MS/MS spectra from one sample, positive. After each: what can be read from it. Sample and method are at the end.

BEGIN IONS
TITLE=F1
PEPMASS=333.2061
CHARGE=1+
333.204 999 precursor
183.117 440 C14H15+
159.117 728 C12H15+
157.101 478 C12H13+
145.101 337 C11H13+
133.101 412 C10H13+
131.086 581 C10H11+
107.086 537 C8H11+
105.070 358 C8H9+
95.086 441 C7H11+
END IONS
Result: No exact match. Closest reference: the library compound, CC1=CC(=O)C(=O)C(C)CC(CO)C(C)CC2C=C(C)C2CC1 ([M+H]+ 319.2268), shifted by +13.9793 (+O -H2). Ion C20H29O4+, neutral C20H28O4. The scaffold is a hypothesis. Observed at 4.1 min.

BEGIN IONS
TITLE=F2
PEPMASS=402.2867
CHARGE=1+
205.195 640 C15H25+
163.060 272 C6H11O5+
149.133 347 C11H17+
145.050 200 C6H9O4+
135.117 180 C10H15+
121.101 999 C9H13+
109.101 349 C8H13+
95.086 333 C7H11+
91.039 185 C3H7O3+
81.070 240 C6H9+
END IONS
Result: Likely formula C21H36O6 ([M+NH4]+, ion C21H40NO6+). Likely class: Prenol lipids. Estimated probability 0.98. Observed at 4.5 min.

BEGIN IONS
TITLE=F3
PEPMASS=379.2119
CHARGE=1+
361.201 574 C21H29O5+
291.159 227 C17H23O4+
261.112 237 C15H17O4+
223.097 544 C12H15O4+
207.065 824 C11H11O4+
181.086 494 C10H13O3+
179.070 999 C10H11O3+
167.070 166 C9H11O3+
139.039 288 C7H7O3+
93.070 212 C7H9+
END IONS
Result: Composition C21H31O6+; not identified further. Estimated probability 1.00. Observed at 4.2 min.

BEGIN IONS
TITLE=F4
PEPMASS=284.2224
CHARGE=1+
267.196 157 C16H27O3+
249.185 169 C16H25O2+
235.169 789 C15H23O2+
217.159 999 C15H21O+
207.175 84 C14H23O+
199.148 115 C15H19+
175.148 545 C13H19+
173.133 244 C13H17+
159.117 330
157.101 109
END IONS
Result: Likely formula C16H26O3 ([M+NH4]+, ion C16H30NO3+). Estimated probability 0.99. Observed at 4.3 min.

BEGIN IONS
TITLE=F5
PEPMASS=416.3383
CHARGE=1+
364.786 44
205.195 747 C15H25+
149.133 82 C11H17+
149.081 81 C6H13O4+
135.117 243 C10H15+
131.070 77 C6H11O3+
123.117 999 C9H15+
113.060 58 C6H9O2+
109.101 115 C8H13+
81.070 45 C6H9+
END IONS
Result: Best ion formula, uncertain: C23H46NO5+. Estimated probability 0.73. Observed at 4.5 min.

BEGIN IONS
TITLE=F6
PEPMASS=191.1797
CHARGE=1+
191.180 999 precursor
149.133 272 C11H17+
135.117 928 C10H15+
121.101 818 C9H13+
109.101 356 C8H13+
107.086 492 C8H11+
97.101 160 C7H13+
95.086 319 C7H11+
93.070 177 C7H9+
83.086 230 C6H11+
END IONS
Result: Composition C14H23+; not identified further. Estimated probability 1.00. Observed at 4.4 min.

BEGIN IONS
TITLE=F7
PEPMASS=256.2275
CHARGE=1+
232.928 50
221.190 999 C15H25O+
203.180 727 C15H23+
161.133 122 C12H17+
147.117 194
133.101 51 C10H13+
121.101 63 C9H13+
119.086 42 C9H11+
111.081 76 C7H11O+
105.070 85 C8H9+
END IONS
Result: Likely formula C15H26O2 ([M+NH4]+, ion C15H30NO2+). Estimated probability 0.96. Observed at 4.4 min.

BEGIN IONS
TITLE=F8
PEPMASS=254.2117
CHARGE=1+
237.185 80 C15H25O2+
219.175 999 C15H23O+
201.164 111 C15H21+
191.143 93 C13H19O+
177.128 65 C12H17O+
175.148 99 C13H19+
145.101 59
119.086 93 C9H11+
113.096 232 C7H13O+
95.086 126 C7H11+
END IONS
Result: Likely formula C15H24O2 ([M+NH4]+, ion C15H28NO2+). Estimated probability 0.99. Observed at 4.6 min.

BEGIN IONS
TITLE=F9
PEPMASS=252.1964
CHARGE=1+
252.196 999 precursor
234.186 71 C15H24NO+
219.175 127
201.165 63
175.148 53 C13H19+
159.117 437 C12H15+
145.101 60
119.086 66 C9H11+
113.096 93 C7H13O+
95.086 66 C7H11+
END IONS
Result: Composition C15H26NO2+; not identified further. Estimated probability 1.00. Observed at 4.5 min.

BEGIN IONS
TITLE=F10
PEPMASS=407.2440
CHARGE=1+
175.148 369 C13H19+
175.112 460 C12H15O+
161.096 276 C11H13O+
135.117 350 C10H15+
135.081 999 C9H11O+
121.101 325 C9H13+
121.065 273 C8H9O+
107.086 374 C8H11+
93.070 277 C7H9+
81.070 321 C6H9+
END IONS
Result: Best ion formula, uncertain: C23H35O6+. Estimated probability 0.53. Observed at 4.3 min.

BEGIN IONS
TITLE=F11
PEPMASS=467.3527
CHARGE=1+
467.353 511 precursor
449.342 587 C31H45O2+
159.117 270 C12H15+
133.101 241 C10H13+
123.117 999 C9H15+
121.101 513 C9H13+
109.101 246 C8H13+
107.086 252 C8H11+
95.086 325 C7H11+
81.070 293 C6H9+
END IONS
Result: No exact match. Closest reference: enoxolone, CC1(C(=O)O)CCC2(C)CCC3(C)C(=CC(=O)C4C5(C)CCC(O)C(C)(C)C5CCC43C)C2C1 ([M+H-H2O]+ 453.3363), shifted by +14.0157 (+CH2). That gives C31H47O3+. Treat the relationship as a lead only. Observed at 4.3 min.

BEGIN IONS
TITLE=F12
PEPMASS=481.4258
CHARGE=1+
223.206 999 C15H27O+
205.195 330 C15H25+
149.133 332 C11H17+
135.117 72 C10H15+
123.117 580 C9H15+
121.101 64 C9H13+
109.101 565 C8H13+
95.086 127 C7H11+
85.065 777 C5H9O+
81.070 108 C6H9+
END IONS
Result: Ion C30H57O4+; neutral C30H56O4, RDBE 3; structure open. Observed at 4.3 min.

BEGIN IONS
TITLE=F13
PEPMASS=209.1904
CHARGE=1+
209.190 723 precursor
191.180 872 C14H23+
139.112 224 C9H15O+
135.117 482 C10H15+
123.117 280 C9H15+
121.101 508 C9H13+
109.101 310 C8H13+
97.101 999 C7H13+
95.086 411 C7H11+
83.086 462 C6H11+
END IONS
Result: Composition C14H25O+; not identified further. Estimated probability 1.00. Observed at 4.4 min.

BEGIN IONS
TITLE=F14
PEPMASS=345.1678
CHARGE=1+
345.168 999 precursor
301.178 96 C17H26NaO3+
283.166 67 C17H24NaO2+
259.168 32 C15H24NaO2+
241.157 741 C15H22NaO+
145.101 47 C11H13+
127.000 783 C3H4NaO4+
119.086 16
END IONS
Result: Likely formula C18H26O5 ([M+Na]+, ion C18H26NaO5+). Estimated probability 0.99. Observed at 4.5 min.

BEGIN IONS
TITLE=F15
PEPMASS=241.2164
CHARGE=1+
223.206 505 C15H27O+
205.195 247 C15H25+
149.133 447
135.117 143
123.117 866 C9H15+
109.101 874 C8H13+
107.086 86 C8H11+
95.086 208 C7H11+
85.065 999 C5H9O+
81.070 187 C6H9+
END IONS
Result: Likely formula C15H28O2 ([M+H]+, ion C15H29O2+). Estimated probability 0.93. Observed at 4.3 min.

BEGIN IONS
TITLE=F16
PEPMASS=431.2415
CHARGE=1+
431.240 999 precursor
413.230 153 C23H34NaO5+
369.241 82 C22H34NaO3+
327.230 463 C20H32NaO2+
309.220 70 C20H30NaO+
226.951 54
158.964 48
142.939 112
127.000 312 C3H4NaO4+
90.977 86
END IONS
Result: Likely formula C23H36O6 ([M+Na]+, ion C23H36NaO6+). Likely class: Prenol lipids. Estimated probability 0.93. Observed at 4.5 min.
Candidates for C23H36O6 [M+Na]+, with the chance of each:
CC1CCC2(C)C(COC(=O)CC(=O)O)=CCCC2C1(C)CCC1COC(O)C1 (0.10)
CC(=CCOC(=O)CC(=O)O)CCC1C(C)=CCC2C(C)(C)C(O)C(O)CC12C (in silico) (0.03)
other (0.87)

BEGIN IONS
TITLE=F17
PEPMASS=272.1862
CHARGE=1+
255.159 533 C14H23O4+
237.185 222
219.175 87
201.164 38
195.138 999 C12H19O2+
151.148 51 C11H19+
151.112 175 C10H15O+
149.133 53 C11H17+
139.075 52 C8H11O2+
109.101 77 C8H13+
END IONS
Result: Composition C14H26NO4+; not identified further. Estimated probability 1.00. Observed at 4.1 min.

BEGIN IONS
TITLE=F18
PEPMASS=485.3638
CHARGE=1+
467.352 293 C31H47O3+
449.342 333 C31H45O2+
159.117 202 C12H15+
137.133 183 C10H17+
123.117 999 C9H15+
121.101 269 C9H13+
109.101 196 C8H13+
95.086 203 C7H11+
83.086 204 C6H11+
81.070 207 C6H9+
END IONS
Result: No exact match. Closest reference: Protopanaxatriol, CC(C)=CCCC(C)(O)C1CCC2(C)C1C(O)CC1C3(C)CCC(O)C(C)(C)C3C(O)CC12C ([M+H-2H2O]+ 441.3727), shifted by +43.9898 (+CO2). Ion formula C31H49O4+. The formula is firmer than the structure. Observed at 4.3 min.

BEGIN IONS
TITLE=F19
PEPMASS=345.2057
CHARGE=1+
345.205 294 precursor
327.197 140 C21H27O3+
179.071 219 C10H11O3+
173.133 198 C13H17+
167.070 186 C9H11O3+
147.117 113 C11H15+
139.039 999 C7H7O3+
95.086 114 C7H11+
83.049 198 C5H7O+
81.070 182 C6H9+
END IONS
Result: Composition C21H29O4+; not identified further. Estimated probability 0.99. Observed at 4.3 min.

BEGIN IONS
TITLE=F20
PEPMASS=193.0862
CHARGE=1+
193.086 312 precursor
175.076 999 C11H11O2+
158.096 25
149.091 133
147.081 239 C10H11O+
140.085 56
91.054 54 C7H7+
END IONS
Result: Likely formula C11H12O3 ([M+H]+, ion C11H13O3+). Estimated probability 0.97. Observed at 4.2 min.
Candidates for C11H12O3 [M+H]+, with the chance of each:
5-Methylmellein, Cc1ccc(O)c2c1CC(C)OC2=O (0.13)
8-methoxy-3-methyl-3,4-dihydro-1H-2-benzopyran-1-one, COc1cccc2c1C(=O)OC(C)C2 (0.13)
8-hydroxy-3,7-dimethyl-3,4-dihydroisochromen-1-one, Cc1ccc2c(c1O)C(=O)OC(C)C2 (0.05)
8-hydroxy-3,6-dimethyl-3,4-dihydroisochromen-1-one, Cc1cc(O)c2c(c1)CC(C)OC2=O (0.05)
other (0.64)

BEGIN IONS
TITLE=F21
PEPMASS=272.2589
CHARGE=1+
272.259 381 precursor
254.248 999 C16H32NO+
237.185 26
195.138 36
104.070 21
100.076 152 C5H10NO+
86.060 53 C4H8NO+
END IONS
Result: Likely formula C16H33NO2 ([M+H]+, ion C16H34NO2+). Estimated probability 0.80. Observed at 4.5 min.
Candidates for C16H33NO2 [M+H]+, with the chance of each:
CCCCCCCCCCCCN1CCOC(O)C1 (in silico) (0.11)
other (0.89)

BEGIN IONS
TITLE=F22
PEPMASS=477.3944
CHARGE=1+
221.190 999 C15H25O+
203.180 467 C15H23+
177.164 45 C13H21+
175.148 118 C13H19+
163.148 64 C12H19+
161.133 39
147.117 62 C11H15+
133.101 67 C10H13+
119.086 34
95.086 54 C7H11+
END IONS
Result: Composition C30H53O4+; not identified further. Estimated probability 0.99. Observed at 4.7 min.

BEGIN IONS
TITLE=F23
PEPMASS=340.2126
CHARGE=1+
305.175 92 C18H25O4+
219.175 454 C15H23O+
201.164 419 C15H21+
159.117 85 C12H15+
145.101 999 C11H13+
131.086 40 C10H11+
127.112 477 C8H15O+
119.086 589 C9H11+
109.101 35
105.070 68 C8H9+
END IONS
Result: Composition C18H30NO5+; not identified further. Likely class: Prenol lipids. Estimated probability 1.00. Observed at 4.5 min.

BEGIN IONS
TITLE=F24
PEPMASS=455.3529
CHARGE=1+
455.352 722 precursor
437.341 999 C30H45O2+
159.117 834 C12H15+
147.117 598 C11H15+
145.101 503 C11H13+
133.101 513 C10H13+
127.112 985 C8H15O+
121.101 534 C9H13+
109.101 804 C8H13+
107.086 654 C8H11+
END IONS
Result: Composition C30H47O3+; not identified further. Estimated probability 1.00. Observed at 4.1 min.

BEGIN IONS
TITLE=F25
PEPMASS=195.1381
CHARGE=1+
195.138 190 precursor
177.127 240 C12H17O+
159.117 171 C12H15+
149.133 152 C11H17+
135.117 679 C10H15+
121.101 92 C9H13+
107.086 140 C8H11+
95.086 155 C7H11+
93.070 209 C7H9+
81.070 999 C6H9+
END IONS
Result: Composition C12H19O2+; not identified further. Estimated probability 1.00. Observed at 4.1 min.

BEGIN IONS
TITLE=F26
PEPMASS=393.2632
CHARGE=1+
149.133 556 C11H17+
137.133 537 C10H17+
135.117 604 C10H15+
123.117 798 C9H15+
121.101 660 C9H13+
109.101 838 C8H13+
107.086 660 C8H11+
95.086 945 C7H11+
93.070 548 C7H9+
81.070 999 C6H9+
END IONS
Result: Level 3: related to the [M+H-H2O]+ ion of 1-Naphthalenepentanoic acid, decahydro-2-hydroxy-beta,2,5,5,8a-pentamethyl-, (betaS,1R,2R,8aS)-, CC(CCC1C(C)(O)CCC2C(C)(C)CCCC21C)CC(=O)O, with +C3H2O3 (+86.0004 Da). Ion formula C23H37O5+. Likely change: a malonyl group added. Treat the relationship as a lead only. Observed at 4.7 min.

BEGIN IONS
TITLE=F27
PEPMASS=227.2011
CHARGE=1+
209.190 328 C14H25O+
191.180 579 C14H23+
153.128 310 C10H17O+
139.112 393 C9H15O+
135.117 401
121.101 383 C9H13+
111.117 391 C8H15+
97.101 999 C7H13+
95.086 302 C7H11+
83.086 590 C6H11+
END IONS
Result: Likely formula C14H26O2 ([M+H]+, ion C14H27O2+). Estimated probability 0.95. Observed at 4.4 min.
Candidates, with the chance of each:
delta-Tetradecalactone, CCCCCCCCCC1CCCC(=O)O1 as [M+H]+ (0.25)
gamma-Tetradecalactone, CCCCCCCCCCC1CCC(=O)O1 as [M+H]+ (0.07)
hydroxytetradecanoate, CCCCCCCCCCCC(O)CC(=O)O as [M+H-H2O]+ (0.06)
other (0.62)

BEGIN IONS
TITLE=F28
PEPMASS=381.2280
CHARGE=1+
345.206 268 C21H29O4+
223.097 684 C12H15O4+
181.086 380 C10H13O3+
179.070 999 C10H11O3+
167.070 135 C9H11O3+
151.075 164 C9H11O2+
139.039 417 C7H7O3+
123.117 201 C9H15+
123.081 160 C8H11O+
81.070 351 C6H9+
END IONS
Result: Composition C21H33O6+; not identified further. Estimated probability 0.97. Observed at 4.3 min.

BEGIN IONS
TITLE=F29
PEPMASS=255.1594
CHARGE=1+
255.159 96 precursor
195.138 999 C12H19O2+
167.143 81 C11H19O+
151.148 114 C11H19+
149.133 116 C11H17+
139.075 124 C8H11O2+
137.096 61 C9H13O+
125.096 47 C8H13O+
109.101 173 C8H13+
95.086 57 C7H11+
END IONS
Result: Composition C14H23O4+; not identified further. Estimated probability 0.99. Observed at 4.2 min.

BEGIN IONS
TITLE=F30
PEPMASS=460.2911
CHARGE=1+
221.190 142 C15H25O+
203.180 999 C15H23+
147.117 205 C11H15+
121.101 117 C9H13+
119.086 215 C9H11+
107.086 117 C8H11+
97.029 121 C5H5O2+
95.086 168 C7H11+
91.039 184 C3H7O3+
85.029 143 C4H5O2+
END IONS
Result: Likely formula C23H38O8 ([M+NH4]+, ion C23H42NO8+). Estimated probability 0.97. Observed at 4.4 min.

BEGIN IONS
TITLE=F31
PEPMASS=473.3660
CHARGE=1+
455.353 209 C30H47O3+
437.342 279 C30H45O2+
159.117 221 C12H15+
143.107 999 C8H15O2+
133.101 210 C10H13+
127.112 284 C8H15O+
125.096 445 C8H13O+
121.101 211 C9H13+
109.101 282 C8H13+
107.086 411 C8H11+
END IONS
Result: Composition C30H49O4+; not identified further. Estimated probability 1.00. Observed at 4.1 min.

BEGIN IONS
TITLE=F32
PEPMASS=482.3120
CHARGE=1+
285.222 307 C20H29O+
267.211 222
257.227 225 C19H29+
229.159 232 C16H21O+
201.164 284 C15H21+
161.133 179 C12H17+
119.086 213 C9H11+
109.101 999 C8H13+
107.086 263 C8H11+
95.086 230 C7H11+
END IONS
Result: Likely formula C26H40O7 ([M+NH4]+, ion C26H44NO7+). Estimated probability 0.99. Observed at 4.4 min.

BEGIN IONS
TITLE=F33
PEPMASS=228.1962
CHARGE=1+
193.159 225 C13H21O+
175.148 564 C13H19+
168.175 330 C11H22N+
133.101 172 C10H13+
119.086 146 C9H11+
109.101 646 C8H13+
97.101 221 C7H13+
95.086 999 C7H11+
83.086 316 C6H11+
81.070 398 C6H9+
END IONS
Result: Composition C13H26NO2+; not identified further. Likely class: Fatty Acyls. Estimated probability 1.00. Observed at 4.1 min.

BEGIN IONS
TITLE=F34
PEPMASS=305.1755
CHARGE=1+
219.175 129 C15H23O+
201.164 161 C15H21+
159.117 102 C12H15+
145.101 999 C11H13+
131.086 43 C10H11+
127.112 493 C8H15O+
119.086 704 C9H11+
117.070 26
109.101 37
105.070 97 C8H9+
END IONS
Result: Composition C18H25O4+; not identified further. Estimated probability 0.99. Observed at 4.5 min.

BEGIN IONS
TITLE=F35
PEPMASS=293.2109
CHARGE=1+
293.210 144 precursor
235.169 179 C15H23O2+
217.159 406 C15H21O+
199.148 58 C15H19+
175.148 26
173.132 31
159.117 999 C12H15+
157.101 55 C12H13+
END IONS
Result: Composition C18H29O3+; not identified further. Estimated probability 0.96. Observed at 4.2 min.

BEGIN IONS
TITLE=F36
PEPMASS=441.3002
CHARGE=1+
441.300 999 precursor
285.185 565 C19H25O2+
260.141 81 C16H20O3+•
189.091 60 C12H13O2+
149.133 77 C11H17+
121.101 74 C9H13+
107.086 74 C8H11+
99.081 735 C6H11O+
95.086 75 C7H11+
81.070 62 C6H9+
END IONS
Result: Composition C28H41O4+; not identified further. Estimated probability 1.00. Observed at 4.5 min.

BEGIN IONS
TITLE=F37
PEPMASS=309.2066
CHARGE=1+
205.195 64 C15H25+
149.133 325 C11H17+
135.117 250 C10H15+
123.117 999 C9H15+
121.101 135 C9H13+
109.101 737 C8H13+
107.086 188 C8H11+
95.086 176 C7H11+
93.070 145 C7H9+
81.070 219 C6H9+
END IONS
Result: Best ion formula, uncertain: C18H29O4+. Estimated probability 0.53. Observed at 4.7 min.

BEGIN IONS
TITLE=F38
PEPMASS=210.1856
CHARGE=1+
210.185 500 precursor
168.175 820 C11H22N+
151.148 122 C11H19+
109.101 373 C8H13+
97.101 28
95.086 999 C7H11+
86.956 38
83.086 74 C6H11+
81.070 380 C6H9+
79.055 30
END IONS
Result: Composition C13H24NO+; not identified further. Estimated probability 1.00. Observed at 4.1 min.

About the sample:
Source: Eutypa lata
Mass spectrometer: Q Exactive
Preparation in this study: Fungal culture extracts analysed by LC-MS on a Q Exactive.
Extract: culture extract
Project: Fungal siderophores with iron-addition
Keywords: wine, fungus, siderophore, iron
